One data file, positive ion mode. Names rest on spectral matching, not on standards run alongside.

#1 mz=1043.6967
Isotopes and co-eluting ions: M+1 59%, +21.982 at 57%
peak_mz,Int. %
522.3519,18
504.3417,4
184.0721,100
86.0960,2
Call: The ion is C52H105N2O14P2+. Elutes at 194 s. Energy setting: 27.
Peak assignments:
- 184.0721 C5H15NO4P+

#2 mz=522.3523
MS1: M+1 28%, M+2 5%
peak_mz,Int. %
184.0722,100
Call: The ion is C26H53NO7P+. Elutes at 199 s. Energy setting: 27.
Peak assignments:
- 184.0722 C5H15NO4P+

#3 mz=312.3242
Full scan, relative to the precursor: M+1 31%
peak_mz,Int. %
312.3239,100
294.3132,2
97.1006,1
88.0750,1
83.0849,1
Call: The ion is C20H42NO+. Elutes at 204 s. Energy setting: 27.
Ranked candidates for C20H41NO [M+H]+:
- 2-[[(Z)-octadec-9-enyl]amino]ethanol, CCCCCCCCC=CCCCCCCCCNCCO (0.27)
- other (0.73)
Peak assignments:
- 312.3239 C20H42NO+ (precursor)
- 294.3132 C20H40N+ (H2O lost)
- 97.1006 C7H13+
- 88.0750 C4H10NO+
- 83.0849 C6H11+

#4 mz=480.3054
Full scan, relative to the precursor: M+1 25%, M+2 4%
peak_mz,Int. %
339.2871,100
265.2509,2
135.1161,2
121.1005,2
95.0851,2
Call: The ion is C23H47NO7P+. Likely class: Glycerophospholipids. Elutes at 205 s. Energy setting: 27.
Peak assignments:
- 339.2871 C21H39O3+ (C2H8NO4P lost)

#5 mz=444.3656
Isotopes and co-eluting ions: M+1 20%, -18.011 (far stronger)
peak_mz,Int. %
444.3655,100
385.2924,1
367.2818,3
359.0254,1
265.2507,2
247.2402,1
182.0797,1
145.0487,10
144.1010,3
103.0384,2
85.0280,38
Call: The ion is C25H50NO5+. Elutes at 210 s. Energy setting: 27.
Peak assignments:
- 444.3655 C25H50NO5+ (precursor)
- 367.2818 C22H39O4+ (C3H11NO lost)
- 265.2507 C18H33O+ (C7H17NO4 lost)
- 145.0487 C6H9O4+
- 144.1010 C7H14NO2+
- 103.0384 C4H7O3+
- 85.0280 C4H5O2+

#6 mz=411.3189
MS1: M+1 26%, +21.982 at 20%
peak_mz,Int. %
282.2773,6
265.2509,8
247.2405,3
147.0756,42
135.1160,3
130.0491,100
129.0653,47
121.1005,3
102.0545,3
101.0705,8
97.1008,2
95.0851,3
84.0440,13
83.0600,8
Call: C23H43N2O4+; most likely C23H42N2O4 as [M+H]+. No structure assigned. Elutes at 216 s. Energy setting: 27.
Peak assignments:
- 282.2773 C18H36NO+ (C5H7NO3 lost)
- 265.2509 C18H33O+ (C5H10N2O3 lost)
- 147.0756 C5H11N2O3+
- 130.0491 C5H8NO3+
- 129.0653 C5H9N2O2+
- 101.0705 C4H9N2O+
- 84.0440 C4H6NO+
- 83.0600 C4H7N2+

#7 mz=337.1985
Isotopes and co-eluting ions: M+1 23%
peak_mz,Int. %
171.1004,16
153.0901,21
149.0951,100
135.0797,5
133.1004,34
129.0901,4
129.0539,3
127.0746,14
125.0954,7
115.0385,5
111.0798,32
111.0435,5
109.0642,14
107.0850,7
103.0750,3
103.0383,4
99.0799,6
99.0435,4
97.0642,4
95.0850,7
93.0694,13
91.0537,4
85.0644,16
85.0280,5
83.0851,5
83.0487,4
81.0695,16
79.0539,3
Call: The ion is C19H29O5+. Possibly formed in the source. Elutes at 218 s. Energy setting: 27.
Peak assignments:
- 171.1004 C9H15O3+ (C10H14O2 lost)
- 153.0901 C9H13O2+ (C10H16O3 lost)
- 149.0951 C10H13O+ (C9H16O4 lost)
- 135.0797 C9H11O+
- 133.1004 C10H13+
- 127.0746 C7H11O2+
- 125.0954 C8H13O+
- 115.0385 C5H7O3+
- 111.0798 C7H11O+
- 111.0435 C6H7O2+
- 109.0642 C7H9O+
- 107.0850 C8H11+
- 103.0383 C4H7O3+
- 99.0799 C6H11O+
- 97.0642 C6H9O+
- 95.0850 C7H11+
- 93.0694 C7H9+
- 91.0537 C7H7+
- 85.0644 C5H9O+
- 85.0280 C4H5O2+
- 83.0851 C6H11+
- 83.0487 C5H7O+
- 81.0695 C6H9+

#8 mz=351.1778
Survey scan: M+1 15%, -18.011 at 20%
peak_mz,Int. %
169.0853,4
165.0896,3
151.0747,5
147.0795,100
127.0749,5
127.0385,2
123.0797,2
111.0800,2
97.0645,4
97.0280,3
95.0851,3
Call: The ion is C19H27O6+. Elutes at 220 s. Energy setting: 27.
Peak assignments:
- 169.0853 C9H13O3+ (C10H14O3 lost)
- 151.0747 C9H11O2+
- 147.0795 C10H11O+
- 127.0749 C7H11O2+
- 97.0645 C6H9O+

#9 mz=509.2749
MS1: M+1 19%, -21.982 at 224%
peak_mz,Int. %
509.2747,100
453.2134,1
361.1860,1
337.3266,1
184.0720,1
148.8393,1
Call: No confident match or formula. Elutes at 230 s. Energy setting: 27.

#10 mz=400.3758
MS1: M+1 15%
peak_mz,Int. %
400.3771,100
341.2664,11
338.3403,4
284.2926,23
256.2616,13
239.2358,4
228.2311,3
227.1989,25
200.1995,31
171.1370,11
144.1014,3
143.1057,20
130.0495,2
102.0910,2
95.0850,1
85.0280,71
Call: The ion is C24H50NO3+. Elutes at 233 s. Energy setting: 27.
Ranked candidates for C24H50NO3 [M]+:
- CCCCCCCCCCCCCCCCCOC(CC(=O)O)C[N+](C)(C)C (in silico) (0.07)
- CCCCCCCCCCCCCCCCCOC(=O)CC(O)C[N+](C)(C)C (in silico) (0.06)
- other (0.87)
Peak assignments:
- 400.3771 C24H50NO3+ (precursor)
- 338.3403 C22H44NO+ (C2H6O2 lost)
- 284.2926 C18H38NO+ (C6H12O2 lost)
- 256.2616 C16H34NO+ (C8H16O2 lost)
- 239.2358 C16H31O+ (C8H19NO2 lost)
- 228.2311 C14H30NO+ (C10H20O2 lost)
- 227.1989 C14H27O2+ (C10H23NO lost)
- 200.1995 C12H26NO+
- 171.1370 C10H19O2+
- 143.1057 C8H15O2+
- 85.0280 C4H5O2+

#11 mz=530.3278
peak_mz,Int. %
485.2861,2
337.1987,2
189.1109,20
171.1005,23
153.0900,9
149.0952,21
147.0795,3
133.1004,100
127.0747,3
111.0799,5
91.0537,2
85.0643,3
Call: C27H48NO7P, [M+H]+: LPE 22:4 or an isomer (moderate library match). Elutes at 244 s. Energy setting: 27.
Peak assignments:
- 189.1109 C9H17O4+
- 171.1005 C9H15O3+
- 153.0900 C9H13O2+
- 149.0952 C10H13O+
- 147.0795 C10H11O+
- 133.1004 C10H13+
- 127.0747 C7H11O2+
- 111.0799 C7H11O+
- 91.0537 C7H7+

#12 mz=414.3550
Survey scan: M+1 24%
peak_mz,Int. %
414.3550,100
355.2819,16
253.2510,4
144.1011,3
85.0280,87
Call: The ion is C24H48NO4+. Elutes at 245 s. Energy setting: 27.
Peak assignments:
- 414.3550 C24H48NO4+ (precursor)
- 355.2819 C21H39O4+ (C3H9N lost)
- 253.2510 C17H33O+ (C7H15NO3 lost)
- 85.0280 C4H5O2+

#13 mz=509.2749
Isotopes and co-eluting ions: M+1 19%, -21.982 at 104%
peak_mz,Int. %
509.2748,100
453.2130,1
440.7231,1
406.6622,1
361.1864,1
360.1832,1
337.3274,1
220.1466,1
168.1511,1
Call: Unassigned. Elutes at 251 s. Energy setting: 27.

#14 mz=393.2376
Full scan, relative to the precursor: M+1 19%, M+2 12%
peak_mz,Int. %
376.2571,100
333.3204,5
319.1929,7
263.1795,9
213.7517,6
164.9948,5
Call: No confident match or formula. Elutes at 260 s. Energy setting: 27.

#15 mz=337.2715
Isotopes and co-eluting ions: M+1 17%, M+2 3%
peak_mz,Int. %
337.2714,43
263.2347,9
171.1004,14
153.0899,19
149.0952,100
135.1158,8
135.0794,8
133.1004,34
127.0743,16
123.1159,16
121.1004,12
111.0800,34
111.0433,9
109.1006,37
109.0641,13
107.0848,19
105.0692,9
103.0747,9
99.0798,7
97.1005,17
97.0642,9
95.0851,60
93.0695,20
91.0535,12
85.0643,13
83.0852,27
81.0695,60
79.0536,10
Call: The ion is C21H37O3+. Elutes at 263 s. Energy setting: 27.
Peak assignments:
- 337.2714 C21H37O3+ (precursor)
- 263.2347 C18H31O+ (C3H6O2 lost)
- 171.1004 C9H15O3+ (C12H22 lost)
- 153.0899 C9H13O2+ (C12H24O lost)
- 149.0952 C10H13O+ (C11H24O2 lost)
- 135.1158 C10H15+
- 135.0794 C9H11O+
- 133.1004 C10H13+
- 127.0743 C7H11O2+
- 123.1159 C9H15+
- 121.1004 C9H13+
- 111.0800 C7H11O+
- 111.0433 C6H7O2+
- 109.1006 C8H13+
- 109.0641 C7H9O+
- 107.0848 C8H11+
- 105.0692 C8H9+
- 103.0747 C5H11O2+
- 99.0798 C6H11O+
- 97.1005 C7H13+
- 97.0642 C6H9O+
- 95.0851 C7H11+
- 93.0695 C7H9+
- 91.0535 C7H7+
- 85.0643 C5H9O+
- 83.0852 C6H11+
- 81.0695 C6H9+
- 79.0536 C6H7+

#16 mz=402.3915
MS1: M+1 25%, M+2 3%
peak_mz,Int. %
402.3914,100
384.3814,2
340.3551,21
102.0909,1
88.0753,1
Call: C24H52NO3+; most likely C24H51NO3 as [M+H]+. No structure assigned. Elutes at 265 s. Energy setting: 27.
Ranked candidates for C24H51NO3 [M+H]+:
- 2-[2-(2-hydroxyethoxy)ethyl-octadecylamino]ethanol, CCCCCCCCCCCCCCCCCCN(CCO)CCOCCO (0.49)
- other (0.51)
Peak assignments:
- 402.3914 C24H52NO3+ (precursor)
- 384.3814 C24H50NO2+ (H2O lost)
- 340.3551 C22H46NO+ (C2H6O2 lost)

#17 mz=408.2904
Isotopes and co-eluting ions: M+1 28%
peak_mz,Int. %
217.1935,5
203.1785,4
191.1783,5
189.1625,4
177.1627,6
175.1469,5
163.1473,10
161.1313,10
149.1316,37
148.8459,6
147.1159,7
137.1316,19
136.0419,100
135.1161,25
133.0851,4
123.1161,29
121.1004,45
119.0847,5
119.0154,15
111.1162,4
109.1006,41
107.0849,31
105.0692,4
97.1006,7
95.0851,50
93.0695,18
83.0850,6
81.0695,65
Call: C24H42NO2S+; most likely C24H41NO2S as [M+H]+. No structure assigned. Likely class: Prenol lipids. Elutes at 266 s. Energy setting: 27.
Ranked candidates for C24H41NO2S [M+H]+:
- COC(=O)C(N)CSCC=C(C)CCC=C(C)CCC=C(C)CCC=C(C)C (0.37)
- COC(=O)C(CS)NCC=C(C)CCC=C(C)CCC=C(C)CCC=C(C)C (0.04)
- COC(=O)C(N)CSC(C=C(C)CCC=C(C)C)CC=C(C)CCC=C(C)C (0.03)
- other (0.56)
Peak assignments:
- 217.1935 C16H25+ (C8H17NO2S lost)
- 203.1785 C15H23+
- 191.1783 C14H23+
- 189.1625 C14H21+
- 177.1627 C13H21+
- 175.1469 C13H19+
- 163.1473 C12H19+
- 161.1313 C12H17+
- 149.1316 C11H17+
- 147.1159 C11H15+
- 137.1316 C10H17+
- 136.0419 C4H10NO2S+
- 135.1161 C10H15+
- 123.1161 C9H15+
- 121.1004 C9H13+
- 119.0847 C9H11+
- 119.0154 C4H7O2S+
- 111.1162 C8H15+
- 109.1006 C8H13+
- 107.0849 C8H11+
- 105.0692 C8H9+
- 97.1006 C7H13+
- 95.0851 C7H11+
- 93.0695 C7H9+
- 83.0850 C6H11+
- 81.0695 C6H9+

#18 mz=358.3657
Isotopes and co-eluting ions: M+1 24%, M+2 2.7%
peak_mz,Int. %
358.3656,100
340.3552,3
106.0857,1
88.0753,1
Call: The ion is C22H48NO2+. Elutes at 268 s. Energy setting: 27.
Peak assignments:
- 358.3656 C22H48NO2+ (precursor)
- 340.3552 C22H46NO+ (H2O lost)

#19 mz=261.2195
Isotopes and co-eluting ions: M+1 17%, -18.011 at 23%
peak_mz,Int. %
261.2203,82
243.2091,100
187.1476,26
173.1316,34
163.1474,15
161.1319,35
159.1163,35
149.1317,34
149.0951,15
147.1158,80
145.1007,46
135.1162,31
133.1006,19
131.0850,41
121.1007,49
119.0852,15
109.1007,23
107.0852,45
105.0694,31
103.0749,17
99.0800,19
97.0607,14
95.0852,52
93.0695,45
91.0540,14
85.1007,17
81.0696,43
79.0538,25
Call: The ion is C18H29O+. Elutes at 282 s. Energy setting: 27.
Peak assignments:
- 261.2203 C18H29O+ (precursor)
- 243.2091 C18H27+ (H2O lost)
- 187.1476 C14H19+ (C4H10O lost)
- 173.1316 C13H17+ (C5H12O lost)
- 163.1474 C12H19+ (C6H10O lost)
- 161.1319 C12H17+ (C6H12O lost)
- 159.1163 C12H15+ (C6H14O lost)
- 149.1317 C11H17+ (C7H12O lost)
- 149.0951 C10H13O+ (C8H16 lost)
- 147.1158 C11H15+ (C7H14O lost)
- 145.1007 C11H13+ (C7H16O lost)
- 135.1162 C10H15+ (C8H14O lost)
- 133.1006 C10H13+ (C8H16O lost)
- 131.0850 C10H11+ (C8H18O lost)
- 121.1007 C9H13+ (C9H16O lost)
- 119.0852 C9H11+ (C9H18O lost)
- 109.1007 C8H13+ (C10H16O lost)
- 107.0852 C8H11+ (C10H18O lost)
- 105.0694 C8H9+ (C10H20O lost)
- 99.0800 C6H11O+ (C12H18 lost)
- 95.0852 C7H11+ (C11H18O lost)
- 93.0695 C7H9+ (C11H20O lost)
- 91.0540 C7H7+ (C11H22O lost)
- 85.1007 C6H13+ (C12H16O lost)
- 81.0696 C6H9+ (C12H20O lost)
- 79.0538 C6H7+ (C12H22O lost)

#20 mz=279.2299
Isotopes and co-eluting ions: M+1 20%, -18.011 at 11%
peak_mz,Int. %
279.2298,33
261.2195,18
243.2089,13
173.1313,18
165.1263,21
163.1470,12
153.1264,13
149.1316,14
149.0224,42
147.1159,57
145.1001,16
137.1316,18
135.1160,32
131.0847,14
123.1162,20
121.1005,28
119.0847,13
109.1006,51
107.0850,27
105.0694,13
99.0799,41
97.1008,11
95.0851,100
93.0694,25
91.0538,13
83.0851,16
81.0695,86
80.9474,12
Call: The ion is C18H31O2+. Elutes at 284 s. Energy setting: 27.
Peak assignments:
- 279.2298 C18H31O2+ (precursor)
- 261.2195 C18H29O+ (H2O lost)
- 243.2089 C18H27+ (2 H2O lost)
- 165.1263 C11H17O+ (C7H14O lost)
- 163.1470 C12H19+ (C6H12O2 lost)
- 153.1264 C10H17O+ (C8H14O lost)
- 149.1316 C11H17+ (C7H14O2 lost)
- 147.1159 C11H15+ (C7H16O2 lost)
- 145.1001 C11H13+ (C7H18O2 lost)
- 137.1316 C10H17+ (C8H14O2 lost)
- 135.1160 C10H15+ (C8H16O2 lost)
- 131.0847 C10H11+ (C8H20O2 lost)
- 123.1162 C9H15+ (C9H16O2 lost)
- 121.1005 C9H13+ (C9H18O2 lost)
- 119.0847 C9H11+ (C9H20O2 lost)
- 109.1006 C8H13+ (C10H18O2 lost)
- 107.0850 C8H11+ (C10H20O2 lost)
- 105.0694 C8H9+ (C10H22O2 lost)
- 99.0799 C6H11O+ (C12H20O lost)
- 97.1008 C7H13+ (C11H18O2 lost)
- 95.0851 C7H11+ (C11H20O2 lost)
- 93.0694 C7H9+ (C11H22O2 lost)
- 91.0538 C7H7+ (C11H24O2 lost)
- 83.0851 C6H11+ (C12H20O2 lost)
- 81.0695 C6H9+ (C12H22O2 lost)

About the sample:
Organism: Helicoverpa armigera
Acquired on: Thermo Fusion Tribrid Orbitrap
Material: whole larvae
Time: mid response (12-24 h)
Medium: artificial diet
Treatment: artificial diet (control)
Method: positive mode
Sample: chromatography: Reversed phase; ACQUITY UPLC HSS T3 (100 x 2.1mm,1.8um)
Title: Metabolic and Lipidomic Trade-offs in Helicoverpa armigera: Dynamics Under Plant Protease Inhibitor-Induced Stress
